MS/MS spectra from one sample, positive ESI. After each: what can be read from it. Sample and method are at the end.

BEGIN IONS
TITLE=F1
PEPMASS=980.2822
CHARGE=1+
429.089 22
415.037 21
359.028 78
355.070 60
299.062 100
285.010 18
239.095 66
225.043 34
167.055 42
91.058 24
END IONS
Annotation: Unassigned. Observed at 1874 s.

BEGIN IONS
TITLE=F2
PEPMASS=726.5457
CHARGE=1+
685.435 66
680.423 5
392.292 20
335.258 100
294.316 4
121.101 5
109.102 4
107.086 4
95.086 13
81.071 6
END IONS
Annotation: The ion is C41H77NO7P+. Observed at 1873 s.
Fragment ions: 81.071 C6H9+; 95.086 C7H11+; 107.086 C8H11+; 109.102 C8H13+; 121.101 C9H13+; 335.258 C21H35O3+; 392.292 C20H43NO4P+

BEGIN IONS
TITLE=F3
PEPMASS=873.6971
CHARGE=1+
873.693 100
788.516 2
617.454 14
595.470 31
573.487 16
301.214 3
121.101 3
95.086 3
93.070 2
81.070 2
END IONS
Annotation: C55H94NaO6+; most likely C55H94O6 as [M+Na]+. No structure assigned. Observed at 1851 s.
Fragment ions: 81.070 C6H9+; 93.070 C7H9+; 95.086 C7H11+; 121.101 C9H13+; 301.214 C18H30NaO2+; 595.470 C37H64NaO4+; 617.454 C39H62NaO4+; 873.693 C55H94NaO6+ precursor

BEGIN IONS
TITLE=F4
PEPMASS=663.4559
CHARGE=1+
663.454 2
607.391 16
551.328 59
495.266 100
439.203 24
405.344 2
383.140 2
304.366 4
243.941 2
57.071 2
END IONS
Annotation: Putatively Tris(2,4-di-tert-butylphenyl)phosphate (C42H63O4P, [M+H]+): CC(C)(C)c1ccc(OP(=O)(Oc2ccc(C(C)(C)C)cc2C(C)(C)C)Oc2ccc(C(C)(C)C)cc2C(C)(C)C)c(C(C)(C)C)c1 Stereochemistry is not determined. Observed at 1849 s.
Fragment ions: 383.140 C22H24O4P+; 439.203 C26H32O4P+; 495.266 C30H40O4P+ (loss of C12H24); 551.328 C34H48O4P+ (loss of C8H16); 607.391 C38H56O4P+ (loss of C4H8); 663.454 C42H64O4P+ precursor

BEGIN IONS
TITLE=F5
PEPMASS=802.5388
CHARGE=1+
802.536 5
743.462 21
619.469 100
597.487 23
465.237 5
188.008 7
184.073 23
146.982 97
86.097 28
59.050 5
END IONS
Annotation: C44H78NNaO8P+; most likely C44H78NO8P as [M+Na]+. No structure assigned. Likely class: Glycerophospholipids. Observed at 1871 s.
Fragment ions: 59.050 C3H7O+; 86.097 C5H12N+; 146.982 C2H5NaO4P+; 188.008 C4H8NNaO4P+; 465.237 C23H39NaO6P+; 743.462 C41H69NaO8P+ (loss of C3H9N); 802.536 C44H78NNaO8P+ precursor

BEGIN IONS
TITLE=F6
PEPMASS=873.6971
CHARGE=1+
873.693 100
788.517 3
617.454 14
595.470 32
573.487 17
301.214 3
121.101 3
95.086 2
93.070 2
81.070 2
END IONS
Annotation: C55H94NaO6+; most likely C55H94O6 as [M+Na]+. No structure assigned. Observed at 1870 s.
Fragment ions: 81.070 C6H9+; 93.070 C7H9+; 95.086 C7H11+; 121.101 C9H13+; 301.214 C18H30NaO2+; 595.470 C37H64NaO4+; 617.454 C39H62NaO4+; 873.693 C55H94NaO6+ precursor

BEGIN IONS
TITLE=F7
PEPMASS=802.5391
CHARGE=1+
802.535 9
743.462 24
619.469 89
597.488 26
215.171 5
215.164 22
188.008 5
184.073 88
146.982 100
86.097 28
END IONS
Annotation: C44H78NNaO8P+; most likely C44H78NO8P as [M+Na]+. No structure assigned. Observed at 1898 s.
Fragment ions: 86.097 C5H12N+; 146.982 C2H5NaO4P+; 188.008 C4H8NNaO4P+; 215.164 C12H23O3+; 743.462 C41H69NaO8P+ (loss of C3H9N); 802.535 C44H78NNaO8P+ precursor

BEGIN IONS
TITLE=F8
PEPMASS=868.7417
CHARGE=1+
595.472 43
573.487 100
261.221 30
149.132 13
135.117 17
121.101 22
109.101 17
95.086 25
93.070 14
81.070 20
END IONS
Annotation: triacylglycerol; TG 52:6; C55H94O6; [M+NH4]+. Observed at 1867 s.
Fragment ions: 81.070 C6H9+; 93.070 C7H9+; 95.086 C7H11+; 109.101 C8H13+; 121.101 C9H13+; 135.117 C10H15+; 149.132 C11H17+; 261.221 C18H29O+; 573.487 C37H65O4+; 595.472 C39H63O4+

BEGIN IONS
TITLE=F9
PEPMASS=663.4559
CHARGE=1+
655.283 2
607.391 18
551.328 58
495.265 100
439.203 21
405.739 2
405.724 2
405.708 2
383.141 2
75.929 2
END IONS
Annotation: Neutral formula C42H63O4P ([M+H]+); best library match Tris(2,4-di-tert-butylphenyl)phosphate, SMILES CC(C)(C)c1ccc(OP(=O)(Oc2ccc(C(C)(C)C)cc2C(C)(C)C)Oc2ccc(C(C)(C)C)cc2C(C)(C)C)c(C(C)(C)C)c1. Stereochemistry is not determined. Observed at 1868 s.
Fragment ions: 383.141 C22H24O4P+; 439.203 C26H32O4P+; 495.265 C30H40O4P+ (loss of C12H24); 551.328 C34H48O4P+ (loss of C8H16); 607.391 C38H56O4P+ (loss of C4H8)

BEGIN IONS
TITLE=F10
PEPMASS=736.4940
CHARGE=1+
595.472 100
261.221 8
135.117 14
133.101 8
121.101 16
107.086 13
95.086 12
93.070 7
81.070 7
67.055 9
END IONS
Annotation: PE 36:6, C41H70NO8P, [M+H]+; phosphatidylethanolamine by its class-specific fragments. Observed at 1883 s.
Fragment ions: 67.055 C5H7+; 81.070 C6H9+; 93.070 C7H9+; 95.086 C7H11+; 107.086 C8H11+; 121.101 C9H13+; 133.101 C10H13+; 135.117 C10H15+; 261.221 C18H29O+

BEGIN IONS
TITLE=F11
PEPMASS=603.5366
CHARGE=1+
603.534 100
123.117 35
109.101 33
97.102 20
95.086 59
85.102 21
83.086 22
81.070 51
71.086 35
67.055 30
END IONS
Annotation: The ion is C39H71O4+. Observed at 1871 s.
Fragment ions: 67.055 C5H7+; 71.086 C5H11+; 81.070 C6H9+; 83.086 C6H11+; 85.102 C6H13+; 95.086 C7H11+; 97.102 C7H13+; 109.101 C8H13+; 123.117 C9H15+; 603.534 C39H71O4+ precursor

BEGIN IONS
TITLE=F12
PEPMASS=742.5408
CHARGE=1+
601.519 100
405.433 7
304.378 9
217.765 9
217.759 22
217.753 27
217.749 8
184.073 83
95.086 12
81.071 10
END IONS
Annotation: The ion is C41H77NO8P+. Likely class: Glycerophospholipids. Observed at 1847 s.
Fragment ions: 81.071 C6H9+; 95.086 C7H11+; 184.073 C5H15NO4P+; 601.519 C39H69O4+ (loss of C2H8NO4P)

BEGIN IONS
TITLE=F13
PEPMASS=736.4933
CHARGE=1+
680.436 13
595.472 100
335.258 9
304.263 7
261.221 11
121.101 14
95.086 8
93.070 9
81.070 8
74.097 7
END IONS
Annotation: Lipid: PE 36:6 (C41H70NO8P, [M+H]+). Observed at 1855 s.
Fragment ions: 74.097 C4H12N+; 81.070 C6H9+; 93.070 C7H9+; 95.086 C7H11+; 121.101 C9H13+; 261.221 C18H29O+; 304.263 C20H34NO+; 335.258 C21H35O3+

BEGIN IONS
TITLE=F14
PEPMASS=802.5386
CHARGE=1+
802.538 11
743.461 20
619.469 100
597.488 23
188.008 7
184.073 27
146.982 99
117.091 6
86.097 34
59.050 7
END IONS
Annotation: C44H78NNaO8P+; most likely C44H78NO8P as [M+Na]+. No structure assigned. Likely class: Glycerophospholipids. Observed at 1862 s.
Fragment ions: 59.050 C3H7O+; 86.097 C5H12N+; 117.091 C6H13O2+; 146.982 C2H5NaO4P+; 188.008 C4H8NNaO4P+; 743.461 C41H69NaO8P+ (loss of C3H9N); 802.538 C44H78NNaO8P+ precursor

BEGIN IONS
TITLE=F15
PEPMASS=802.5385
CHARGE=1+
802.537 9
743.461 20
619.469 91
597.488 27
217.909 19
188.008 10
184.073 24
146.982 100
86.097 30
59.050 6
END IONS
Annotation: C44H78NNaO8P+; most likely C44H78NO8P as [M+Na]+. No structure assigned. Likely class: Glycerophospholipids. Observed at 1852 s.
Fragment ions: 59.050 C3H7O+; 86.097 C5H12N+; 146.982 C2H5NaO4P+; 188.008 C4H8NNaO4P+; 743.461 C41H69NaO8P+ (loss of C3H9N); 802.537 C44H78NNaO8P+ precursor

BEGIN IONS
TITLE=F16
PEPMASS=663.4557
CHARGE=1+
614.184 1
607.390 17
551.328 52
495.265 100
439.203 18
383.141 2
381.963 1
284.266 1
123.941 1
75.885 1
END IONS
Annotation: Putatively Tris(2,4-di-tert-butylphenyl)phosphate (C42H63O4P, [M+H]+): CC(C)(C)c1ccc(OP(=O)(Oc2ccc(C(C)(C)C)cc2C(C)(C)C)Oc2ccc(C(C)(C)C)cc2C(C)(C)C)c(C(C)(C)C)c1 A positional isomer or stereoisomer could give the same spectrum. Observed at 1858 s.
Fragment ions: 383.141 C22H24O4P+; 439.203 C26H32O4P+; 495.265 C30H40O4P+ (loss of C12H24); 551.328 C34H48O4P+ (loss of C8H16); 607.390 C38H56O4P+ (loss of C4H8)

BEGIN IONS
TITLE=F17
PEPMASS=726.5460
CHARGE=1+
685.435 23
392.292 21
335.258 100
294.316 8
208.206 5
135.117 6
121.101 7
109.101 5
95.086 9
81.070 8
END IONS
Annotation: The ion is C41H77NO7P+. Observed at 1882 s.
Fragment ions: 81.070 C6H9+; 95.086 C7H11+; 109.101 C8H13+; 121.101 C9H13+; 135.117 C10H15+; 208.206 C14H26N+; 294.316 C20H40N+; 335.258 C21H35O3+; 392.292 C20H43NO4P+

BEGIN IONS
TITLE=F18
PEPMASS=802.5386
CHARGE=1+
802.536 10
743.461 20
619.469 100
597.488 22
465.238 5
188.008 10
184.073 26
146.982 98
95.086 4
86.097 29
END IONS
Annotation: C44H78NNaO8P+; most likely C44H78NO8P as [M+Na]+. No structure assigned. Observed at 1880 s.
Fragment ions: 86.097 C5H12N+; 146.982 C2H5NaO4P+; 188.008 C4H8NNaO4P+; 465.238 C23H39NaO6P+; 743.461 C41H69NaO8P+ (loss of C3H9N); 802.536 C44H78NNaO8P+ precursor

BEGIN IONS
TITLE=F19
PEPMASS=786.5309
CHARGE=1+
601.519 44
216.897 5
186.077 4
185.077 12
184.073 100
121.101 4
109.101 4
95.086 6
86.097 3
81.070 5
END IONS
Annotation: Fragments are those of a phosphatidylserine. Mass fits PS 36:3, C42H76NO10P, as [M+H]+. Observed at 1895 s.
Fragment ions: 81.070 C6H9+; 95.086 C7H11+; 601.519 C39H69O4+ (loss of C3H8NO6P)

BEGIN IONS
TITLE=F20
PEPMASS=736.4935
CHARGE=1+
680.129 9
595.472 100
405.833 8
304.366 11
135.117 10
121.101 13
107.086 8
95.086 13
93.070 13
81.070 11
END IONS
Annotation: PE 36:6, C41H70NO8P, [M+H]+; phosphatidylethanolamine by its class-specific fragments. Only the total of carbons and double bonds is known. Observed at 1864 s.
Fragment ions: 81.070 C6H9+; 93.070 C7H9+; 95.086 C7H11+; 107.086 C8H11+; 121.101 C9H13+; 135.117 C10H15+

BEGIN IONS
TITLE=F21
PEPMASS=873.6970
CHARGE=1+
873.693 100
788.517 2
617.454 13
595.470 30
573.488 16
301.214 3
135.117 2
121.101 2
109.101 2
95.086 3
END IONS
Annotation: C55H94NaO6+; most likely C55H94O6 as [M+Na]+. No structure assigned. Likely class: Glycerolipids. Observed at 1842 s.
Fragment ions: 95.086 C7H11+; 109.101 C8H13+; 121.101 C9H13+; 135.117 C10H15+; 301.214 C18H30NaO2+; 617.454 C39H62NaO4+; 873.693 C55H94NaO6+ precursor

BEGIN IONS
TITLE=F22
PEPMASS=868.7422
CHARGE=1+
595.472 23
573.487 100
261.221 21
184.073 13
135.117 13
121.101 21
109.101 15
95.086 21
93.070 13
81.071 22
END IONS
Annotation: [M+NH4]+ of TG 52:6, C55H94O6 (rule-based lipid annotation). Observed at 1887 s.
Fragment ions: 81.071 C6H9+; 93.070 C7H9+; 95.086 C7H11+; 109.101 C8H13+; 121.101 C9H13+; 135.117 C10H15+; 261.221 C18H29O+; 573.487 C37H65O4+; 595.472 C39H63O4+

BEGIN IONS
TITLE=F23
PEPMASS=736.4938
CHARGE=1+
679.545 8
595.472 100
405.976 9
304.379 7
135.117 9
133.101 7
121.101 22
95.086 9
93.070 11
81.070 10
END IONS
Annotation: Fragments are those of a phosphatidylethanolamine. Mass fits PE 36:6, C41H70NO8P, as [M+H]+. Only the total of carbons and double bonds is known. Observed at 1845 s.
Fragment ions: 81.070 C6H9+; 93.070 C7H9+; 95.086 C7H11+; 121.101 C9H13+; 133.101 C10H13+; 135.117 C10H15+; 595.472 C39H63O4+ (loss of C2H8NO4P)

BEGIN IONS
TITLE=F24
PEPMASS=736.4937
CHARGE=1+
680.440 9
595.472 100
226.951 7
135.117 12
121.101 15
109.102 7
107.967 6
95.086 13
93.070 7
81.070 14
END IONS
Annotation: Lipid: PE 36:6 (C41H70NO8P, [M+H]+). Observed at 1874 s.
Fragment ions: 81.070 C6H9+; 93.070 C7H9+; 95.086 C7H11+; 109.102 C8H13+; 121.101 C9H13+; 135.117 C10H15+

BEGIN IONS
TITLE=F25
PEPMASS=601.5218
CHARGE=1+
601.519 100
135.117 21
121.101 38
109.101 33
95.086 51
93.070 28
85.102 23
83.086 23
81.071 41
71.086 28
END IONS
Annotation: C39H69O4+; most likely C39H70O5 as [M+H-H2O]+. No structure assigned. Observed at 1889 s.
Fragment ions: 71.086 C5H11+; 81.071 C6H9+; 83.086 C6H11+; 85.102 C6H13+; 93.070 C7H9+; 95.086 C7H11+; 109.101 C8H13+; 121.101 C9H13+; 135.117 C10H15+; 601.519 C39H69O4+ precursor

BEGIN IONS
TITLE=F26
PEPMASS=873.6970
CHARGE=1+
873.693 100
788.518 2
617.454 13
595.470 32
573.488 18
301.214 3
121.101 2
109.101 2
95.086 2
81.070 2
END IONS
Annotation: C55H94NaO6+; most likely C55H94O6 as [M+Na]+. No structure assigned. Likely class: Glycerolipids. Observed at 1860 s.
Fragment ions: 81.070 C6H9+; 95.086 C7H11+; 109.101 C8H13+; 121.101 C9H13+; 301.214 C18H30NaO2+; 595.470 C37H64NaO4+; 617.454 C39H62NaO4+; 873.693 C55H94NaO6+ precursor

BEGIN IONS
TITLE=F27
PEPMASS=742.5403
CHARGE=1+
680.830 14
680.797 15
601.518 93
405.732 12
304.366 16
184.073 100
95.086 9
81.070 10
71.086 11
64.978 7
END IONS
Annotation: The ion is C41H77NO8P+. Likely class: Glycerophospholipids. Observed at 1856 s.
Fragment ions: 71.086 C5H11+; 81.070 C6H9+; 95.086 C7H11+; 184.073 C5H15NO4P+; 601.518 C39H69O4+ (loss of C2H8NO4P)

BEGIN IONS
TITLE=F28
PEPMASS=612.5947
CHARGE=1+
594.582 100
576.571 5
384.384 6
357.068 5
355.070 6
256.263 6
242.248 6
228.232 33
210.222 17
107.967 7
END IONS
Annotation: C38H78NO4+; most likely C38H77NO4 as [M+H]+. No structure assigned. Observed at 1846 s.
Fragment ions: 210.222 C14H28N+; 228.232 C14H30NO+; 242.248 C15H32NO+; 256.263 C16H34NO+; 384.384 C24H50NO2+; 576.571 C38H74NO2+ (loss of 2 H2O); 594.582 C38H76NO3+ (loss of H2O)

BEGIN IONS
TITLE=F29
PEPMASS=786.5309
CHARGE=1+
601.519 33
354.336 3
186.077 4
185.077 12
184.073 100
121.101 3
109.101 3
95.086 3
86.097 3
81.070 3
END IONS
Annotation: Fragments are those of a phosphatidylserine. Mass fits PS 36:3, C42H76NO10P, as [M+H]+. Observed at 1887 s.
Fragment ions: 601.519 C39H69O4+ (loss of C3H8NO6P)

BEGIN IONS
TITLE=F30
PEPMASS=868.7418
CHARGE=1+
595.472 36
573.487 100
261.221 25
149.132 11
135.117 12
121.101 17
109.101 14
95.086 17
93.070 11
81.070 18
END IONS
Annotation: triacylglycerol; TG 52:6; C55H94O6; [M+NH4]+. Only the total of carbons and double bonds is known. Observed at 1876 s.
Fragment ions: 81.070 C6H9+; 93.070 C7H9+; 95.086 C7H11+; 109.101 C8H13+; 121.101 C9H13+; 135.117 C10H15+; 149.132 C11H17+; 261.221 C18H29O+; 573.487 C37H65O4+; 595.472 C39H63O4+

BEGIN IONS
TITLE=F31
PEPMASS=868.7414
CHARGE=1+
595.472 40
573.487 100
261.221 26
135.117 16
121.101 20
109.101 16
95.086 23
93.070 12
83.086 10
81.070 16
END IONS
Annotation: Level 3: TG 52:6 | C55H94O6 | [M+NH4]+. Observed at 1857 s.
Fragment ions: 81.070 C6H9+; 83.086 C6H11+; 93.070 C7H9+; 95.086 C7H11+; 109.101 C8H13+; 121.101 C9H13+; 135.117 C10H15+; 261.221 C18H29O+; 573.487 C37H65O4+; 595.472 C39H63O4+

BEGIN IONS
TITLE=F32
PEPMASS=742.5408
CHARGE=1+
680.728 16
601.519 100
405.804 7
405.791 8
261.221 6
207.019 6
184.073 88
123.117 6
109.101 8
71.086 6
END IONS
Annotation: The ion is C41H77NO8P+. Observed at 1874 s.
Fragment ions: 71.086 C5H11+; 109.101 C8H13+; 123.117 C9H15+; 184.073 C5H15NO4P+; 261.221 C18H29O+; 601.519 C39H69O4+ (loss of C2H8NO4P)

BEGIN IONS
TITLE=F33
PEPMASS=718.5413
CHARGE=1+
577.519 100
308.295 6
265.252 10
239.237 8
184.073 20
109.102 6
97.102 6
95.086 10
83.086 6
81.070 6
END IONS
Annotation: The ion is C39H77NO8P+. Likely class: Glycerophospholipids. Observed at 1893 s.
Fragment ions: 81.070 C6H9+; 83.086 C6H11+; 95.086 C7H11+; 97.102 C7H13+; 109.102 C8H13+; 184.073 C5H15NO4P+; 239.237 C16H31O+; 265.252 C18H33O+; 308.295 C20H38NO+; 577.519 C37H69O4+ (loss of C2H8NO4P)

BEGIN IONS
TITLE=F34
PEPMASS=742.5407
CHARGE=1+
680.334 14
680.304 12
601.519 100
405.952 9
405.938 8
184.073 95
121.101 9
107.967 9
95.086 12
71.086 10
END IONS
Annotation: The ion is C41H77NO8P+. Observed at 1865 s.
Fragment ions: 71.086 C5H11+; 95.086 C7H11+; 121.101 C9H13+; 184.073 C5H15NO4P+; 601.519 C39H69O4+ (loss of C2H8NO4P)

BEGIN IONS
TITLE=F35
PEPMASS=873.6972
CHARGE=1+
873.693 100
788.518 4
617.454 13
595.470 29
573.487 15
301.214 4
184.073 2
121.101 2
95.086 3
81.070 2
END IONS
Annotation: C55H94NaO6+; most likely C55H94O6 as [M+Na]+. No structure assigned. Observed at 1879 s.
Fragment ions: 81.070 C6H9+; 95.086 C7H11+; 121.101 C9H13+; 301.214 C18H30NaO2+; 617.454 C39H62NaO4+; 873.693 C55H94NaO6+ precursor

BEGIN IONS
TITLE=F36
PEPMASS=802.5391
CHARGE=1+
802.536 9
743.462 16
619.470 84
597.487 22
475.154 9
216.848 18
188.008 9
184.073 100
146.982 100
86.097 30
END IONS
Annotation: The ion is C44H78NNaO8P+. Likely class: Glycerophospholipids. Observed at 1890 s.
Fragment ions: 86.097 C5H12N+; 146.982 C2H5NaO4P+; 188.008 C4H8NNaO4P+; 743.462 C41H69NaO8P+ (loss of C3H9N); 802.536 C44H78NNaO8P+ precursor

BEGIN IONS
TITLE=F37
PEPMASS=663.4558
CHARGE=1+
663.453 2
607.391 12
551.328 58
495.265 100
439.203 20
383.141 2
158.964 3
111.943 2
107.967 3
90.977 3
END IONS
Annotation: C42H63O4P, seen as [M+H]+. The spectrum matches Tris(2,4-di-tert-butylphenyl)phosphate, CC(C)(C)c1ccc(OP(=O)(Oc2ccc(C(C)(C)C)cc2C(C)(C)C)Oc2ccc(C(C)(C)C)cc2C(C)(C)C)c(C(C)(C)C)c1 (MSI level 2). Stereochemistry is not determined. Observed at 1877 s.
Fragment ions: 383.141 C22H24O4P+; 439.203 C26H32O4P+; 495.265 C30H40O4P+ (loss of C12H24); 551.328 C34H48O4P+ (loss of C8H16); 607.391 C38H56O4P+ (loss of C4H8); 663.453 C42H64O4P+ precursor

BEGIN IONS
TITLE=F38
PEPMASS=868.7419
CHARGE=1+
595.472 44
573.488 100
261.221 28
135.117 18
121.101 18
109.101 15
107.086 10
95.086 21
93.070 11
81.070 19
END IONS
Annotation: triacylglycerol; TG 52:6; C55H94O6; [M+NH4]+. Sum composition; the individual chains are not resolved. Observed at 1848 s.
Fragment ions: 81.070 C6H9+; 93.070 C7H9+; 95.086 C7H11+; 107.086 C8H11+; 109.101 C8H13+; 121.101 C9H13+; 135.117 C10H15+; 261.221 C18H29O+; 573.488 C37H65O4+; 595.472 C39H63O4+

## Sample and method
Sample origin: Euploea core
MS platform: Q Exactive
Study design: Untargeted metabolomics of a gut segment (midgut, MG1) from the butterfly Euploea core.
Dataset: Euploeacore ECMG1gutsegment untargeted mzxml
Accession: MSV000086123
